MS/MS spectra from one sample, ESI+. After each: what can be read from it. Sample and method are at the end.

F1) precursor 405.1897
5 to 30% | 123.0468, 161.0595 [C10H9O2+], 163.0755 [C10H11O2+], 168.0733, 179.0696 [C10H11O3+], 181.0489 [C9H9O4+], 193.0859 [C11H13O3+], 205.0873 [C12H13O3+], 219.0976, 246.1338, 249.1582, 405.1877 [C22H29O7+ precursor]
over 30% | 136.0750, 167.0695 [C9H11O3+]
Call: The ion is C22H29O7+. (p = 1.00). Elutes at 3.5 min.
Candidates, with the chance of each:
- 5,5'-Dimethoxysecoisolariciresinol, COc1cc(CC(CO)C(CO)Cc2cc(OC)c(O)c(OC)c2)cc(OC)c1O as [M+H-H2O]+, p=0.07
- COc1cc(CCC(=O)CC(O)CCc2cc(OC)c(O)c(OC)c2)ccc1O as [M+H]+, p=0.05
- not listed, p=0.88

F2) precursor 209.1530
up to 5% | 91.0536, 99.0425, 105.0682 [C8H9+], 106.0348, 107.0845, 109.0641, 119.0840, 133.1001, 135.0800, 153.0911
5 to 30% | 77.0380 [C6H5+], 95.0481 [C6H7O+]
over 30% | 105.0330 [C7H5O+], 149.0590
Call: The ion is C13H21O2+. (p = 0.99). Elutes at 4.0 min.

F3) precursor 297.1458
5 to 30% | 105.0336 [C7H5O+], 133.1006 [C10H13+], 195.0800 [C14H11O+], 247.0837, 261.1294 [C19H17O+ (2 H2O lost)]
over 30% | 179.0000, 197.0125, 199.0751 [C13H11O2+ (C6H10O lost)], 211.0742 [C14H11O2+ (C5H10O lost)], 215.0222, 219.0807 [C16H11O+ (C3H10O2 lost)], 223.0749 [C15H11O2+ (C4H10O lost)], 237.0906 [C16H13O2+ (C3H8O lost)], 279.1360 [C19H19O2+ (H2O lost)]
Call: Ion C19H21O3+, likely [M+H]+ of C19H20O3; structure open. (p = 0.91). Elutes at 3.8 min.
Candidates, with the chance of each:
- acerogenin E, O=C1CCCCc2ccc(O)c(c2)-c2cc(ccc2O)CC1 as [M+H]+, p=0.09
- Oc1ccc2cc1-c1cc(ccc1O)CCC(O)CC(O)CC2 as [M+H-H2O]+, p=0.04
- not listed, p=0.87

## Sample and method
Organism or sample type: Homo sapiens
Instrument: maXis
Preparation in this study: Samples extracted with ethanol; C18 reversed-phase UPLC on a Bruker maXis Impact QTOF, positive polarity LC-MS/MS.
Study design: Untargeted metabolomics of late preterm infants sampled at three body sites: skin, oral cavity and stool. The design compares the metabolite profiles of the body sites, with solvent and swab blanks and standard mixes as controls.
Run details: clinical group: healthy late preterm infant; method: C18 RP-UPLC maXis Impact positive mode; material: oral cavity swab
